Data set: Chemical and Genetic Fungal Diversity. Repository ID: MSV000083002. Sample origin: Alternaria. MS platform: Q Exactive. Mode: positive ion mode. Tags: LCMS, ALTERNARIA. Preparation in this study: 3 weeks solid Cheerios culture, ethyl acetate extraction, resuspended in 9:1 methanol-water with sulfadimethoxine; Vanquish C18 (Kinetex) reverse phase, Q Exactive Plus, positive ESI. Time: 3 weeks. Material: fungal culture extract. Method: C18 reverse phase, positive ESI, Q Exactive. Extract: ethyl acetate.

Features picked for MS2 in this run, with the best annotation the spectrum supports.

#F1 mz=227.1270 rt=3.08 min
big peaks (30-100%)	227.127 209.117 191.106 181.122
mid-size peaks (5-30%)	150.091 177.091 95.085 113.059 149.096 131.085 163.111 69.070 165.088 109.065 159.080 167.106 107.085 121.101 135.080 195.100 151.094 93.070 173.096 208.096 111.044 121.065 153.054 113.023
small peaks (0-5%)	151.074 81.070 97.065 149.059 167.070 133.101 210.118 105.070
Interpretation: C12H19O4+; most likely C12H18O4 as [M+H]+. No structure assigned. Confidence 0.97.
Assigned peaks: 69.070: C5H9+; 81.070: C6H9+; 93.070: C7H9+; 95.085: C7H11+; 97.065: C6H9O+; 105.070: C8H9+; 107.085: C8H11+; 109.065: C7H9O+; 111.044: C6H7O2+; 113.023: C5H5O3+; 113.059: C6H9O2+; 121.065: C8H9O+; 131.085: C10H11+ loss of C2H8O4; 133.101: C10H13+ loss of C2H6O4; 135.080: C9H11O+ loss of C3H8O3; 149.059: C9H9O2+ loss of C3H10O2; 149.096: C10H13O+ loss of C2H6O3; 153.054: C8H9O3+ loss of C4H10O; 159.080: C11H11O+ loss of CH8O3; 163.111: C11H15O+ loss of CH2O2 + H2O; 167.070: C9H11O3+ loss of C3H8O; 167.106: C10H15O2+ loss of C2H4O2; 173.096: C12H13O+ loss of 3 H2O; 177.091: C11H13O2+ loss of CH6O2; 181.122: C11H17O2+ loss of CH2O2; 191.106: C12H15O2+ loss of 2 H2O; 195.100: C11H15O3+ loss of CH4O; 209.117: C12H17O3+ loss of H2O; 227.127: C12H19O4+ precursor

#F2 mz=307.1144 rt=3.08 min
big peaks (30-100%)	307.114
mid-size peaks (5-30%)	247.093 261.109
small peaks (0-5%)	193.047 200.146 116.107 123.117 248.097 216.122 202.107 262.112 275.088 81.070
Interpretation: C14H20NaO6+; most likely C14H20O6 as [M+Na]+. No structure assigned. Confidence 0.95.
Assigned peaks: 123.117: C9H15+; 193.047: C8H10NaO4+; 247.093: C12H16NaO4+ loss of C2H4O2; 261.109: C13H18NaO4+ loss of CH2O2; 307.114: C14H20NaO6+ precursor

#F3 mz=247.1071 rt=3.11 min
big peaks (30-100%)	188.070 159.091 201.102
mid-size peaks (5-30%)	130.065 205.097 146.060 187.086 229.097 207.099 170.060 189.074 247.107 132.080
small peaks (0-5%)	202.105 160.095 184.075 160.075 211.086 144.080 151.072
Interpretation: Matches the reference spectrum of N-Acetyltryptophan. Formula C13H14N2O3, ion [M+H]+, structure CC(O)=NC(Cc1c[nH]c2ccccc12)C(=O)O.
Assigned peaks: 130.065: C9H8N+ indolylmethyl (quinolinium); 132.080: C9H10N+ (*Cc1c[nH]c2ccccc12); 144.080: C10H10N+; 146.060: C9H8NO+; 159.091: C10H11N2+ tryptophan immonium; 160.075: C10H10NO+ loss of C3H5NO2; 170.060: C11H8NO+ loss of C2H7NO2; 184.075: C12H10NO+ loss of CH5NO2; 187.086: C11H11N2O+ loss of C2H4O2; 188.070: C11H10NO2+ (*C(Cc1c[nH]c2ccccc12)C(=O)O); 201.102: C12H13N2O+ loss of CH2O2; 205.097: C11H13N2O2+ loss of C2H2O; 211.086: C13H11N2O+ loss of 2 H2O; 229.097: C13H13N2O2+ loss of H2O; 247.107: C13H15N2O3+ precursor

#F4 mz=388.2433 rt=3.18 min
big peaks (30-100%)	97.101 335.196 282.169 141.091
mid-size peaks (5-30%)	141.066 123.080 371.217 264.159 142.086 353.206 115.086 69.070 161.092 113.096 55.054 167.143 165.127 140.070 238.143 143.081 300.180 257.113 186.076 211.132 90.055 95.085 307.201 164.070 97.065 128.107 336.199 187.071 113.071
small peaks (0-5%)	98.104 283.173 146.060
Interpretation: C18H34N3O6+; most likely C18H30N2O6 as [M+NH4]+. No structure assigned. Confidence 0.80.
Assigned peaks: 55.054: C4H7+; 69.070: C5H9+; 90.055: C3H8NO2+; 95.085: C7H11+; 97.065: C6H9O+; 97.101: C7H13+; 113.071: C5H9N2O+; 113.096: C7H13O+; 115.086: C5H11N2O+; 123.080: C8H11O+; 128.107: C7H14NO+; 140.070: C7H10NO2+; 141.066: C6H9N2O2+; 141.091: C8H13O2+; 142.086: C7H12NO2+; 143.081: C6H11N2O2+; 146.060: C9H8NO+; 161.092: C6H13N2O3+; 164.070: C9H10NO2+; 165.127: C11H17O+; 167.143: C11H19O+; 186.076: C8H12NO4+; 187.071: C7H11N2O4+; 211.132: C12H19O3+; 238.143: C13H20NO3+; 257.113: C11H17N2O5+; 264.159: C15H22NO3+; 282.169: C15H24NO4+; 300.180: C15H26NO5+ loss of C3H8N2O; 307.201: C17H27N2O3+ loss of CH7NO3; 335.196: C18H27N2O4+ loss of 2 H2O + NH3; 353.206: C18H29N2O5+ loss of H2O + NH3; 371.217: C18H31N2O6+ loss of NH3

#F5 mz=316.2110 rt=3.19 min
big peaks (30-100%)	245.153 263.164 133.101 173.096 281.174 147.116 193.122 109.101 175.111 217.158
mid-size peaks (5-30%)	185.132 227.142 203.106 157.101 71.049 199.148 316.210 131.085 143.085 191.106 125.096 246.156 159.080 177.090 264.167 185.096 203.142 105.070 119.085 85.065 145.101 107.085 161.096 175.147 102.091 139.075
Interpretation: C16H30NO5+; most likely C16H26O5 as [M+NH4]+. No structure assigned. Confidence 0.98.
Assigned peaks: 71.049: C4H7O+; 85.065: C5H9O+; 105.070: C8H9+; 107.085: C8H11+; 109.101: C8H13+; 119.085: C9H11+; 125.096: C8H13O+; 131.085: C10H11+; 133.101: C10H13+; 139.075: C8H11O2+; 143.085: C11H11+; 145.101: C11H13+; 147.116: C11H15+; 157.101: C12H13+; 159.080: C11H11O+; 161.096: C11H13O+; 173.096: C12H13O+; 175.147: C13H19+; 185.096: C13H13O+; 185.132: C14H17+; 199.148: C15H19+; 203.106: C13H15O2+; 203.142: C14H19O+; 217.158: C15H21O+ loss of CH9NO4; 227.142: C16H19O+ loss of H11NO4; 245.153: C16H21O2+ loss of H9NO3; 263.164: C16H23O3+ loss of 2 H2O + NH3; 281.174: C16H25O4+ loss of H2O + NH3; 316.210: C16H30NO5+ precursor

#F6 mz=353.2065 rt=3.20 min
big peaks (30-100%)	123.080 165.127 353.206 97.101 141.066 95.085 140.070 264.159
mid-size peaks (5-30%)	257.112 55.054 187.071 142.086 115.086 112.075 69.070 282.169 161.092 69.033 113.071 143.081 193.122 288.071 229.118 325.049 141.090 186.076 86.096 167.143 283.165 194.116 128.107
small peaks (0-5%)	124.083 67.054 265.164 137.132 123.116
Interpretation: Composition C18H29N2O5+; not identified further. Confidence 0.93.
Assigned peaks: 55.054: C4H7+; 67.054: C5H7+; 69.033: C4H5O+; 69.070: C5H9+; 86.096: C5H12N+; 95.085: C7H11+; 97.101: C7H13+; 112.075: C6H10NO+; 113.071: C5H9N2O+; 115.086: C5H11N2O+; 123.080: C8H11O+; 128.107: C7H14NO+; 137.132: C10H17+; 140.070: C7H10NO2+; 141.066: C6H9N2O2+; 141.090: C8H13O2+; 142.086: C7H12NO2+; 143.081: C6H11N2O2+; 161.092: C6H13N2O3+; 165.127: C11H17O+; 167.143: C11H19O+; 186.076: C8H12NO4+; 187.071: C7H11N2O4+; 193.122: C12H17O2+; 194.116: C11H16NO2+; 229.118: C10H17N2O4+; 257.112: C11H17N2O5+ loss of C7H12; 264.159: C15H22NO3+ loss of C3H7NO2; 282.169: C15H24NO4+ loss of C3H5NO; 283.165: C14H23N2O4+ loss of C4H6O; 353.206: C18H29N2O5+ precursor

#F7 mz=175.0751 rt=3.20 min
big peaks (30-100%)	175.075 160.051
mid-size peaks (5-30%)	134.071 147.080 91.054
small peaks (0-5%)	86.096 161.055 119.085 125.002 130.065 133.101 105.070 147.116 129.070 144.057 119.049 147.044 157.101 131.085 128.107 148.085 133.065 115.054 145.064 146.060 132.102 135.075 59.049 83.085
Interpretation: Composition C11H11O2+; not identified further. Confidence 1.00.
Assigned peaks: 91.054: C7H7+ loss of C4H4O2; 105.070: C8H9+ loss of C3H2O2; 119.085: C9H11+ loss of C2O2; 129.070: C10H9+ loss of CH2O2; 147.080: C10H11O+ loss of CO; 160.051: C10H8O2+•; 175.075: C11H11O2+ precursor

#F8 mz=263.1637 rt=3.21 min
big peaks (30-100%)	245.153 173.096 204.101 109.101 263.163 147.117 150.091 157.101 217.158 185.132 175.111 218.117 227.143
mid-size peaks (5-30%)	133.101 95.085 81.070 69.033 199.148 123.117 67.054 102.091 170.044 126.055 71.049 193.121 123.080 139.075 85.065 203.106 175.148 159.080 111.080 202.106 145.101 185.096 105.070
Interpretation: Composition C16H23O3+; not identified further. Confidence 1.00. May be an in-source fragment of F5.
Assigned peaks: 67.054: C5H7+; 69.033: C4H5O+; 71.049: C4H7O+; 81.070: C6H9+; 85.065: C5H9O+; 95.085: C7H11+; 105.070: C8H9+; 109.101: C8H13+; 111.080: C7H11O+; 123.080: C8H11O+; 123.117: C9H15+; 133.101: C10H13+; 139.075: C8H11O2+; 145.101: C11H13+; 147.117: C11H15+; 157.101: C12H13+; 159.080: C11H11O+; 173.096: C12H13O+ loss of C4H10O2; 175.111: C12H15O+ loss of C4H8O2; 175.148: C13H19+ loss of C3H4O3; 185.096: C13H13O+ loss of C3H10O2; 185.132: C14H17+ loss of C2H6O3; 193.121: C12H17O2+ loss of C4H6O; 199.148: C15H19+ loss of CH2O2 + H2O; 203.106: C13H15O2+ loss of C3H8O; 217.158: C15H21O+ loss of CH2O2; 227.143: C16H19O+ loss of 2 H2O; 245.153: C16H21O2+ loss of H2O; 263.163: C16H23O3+ precursor
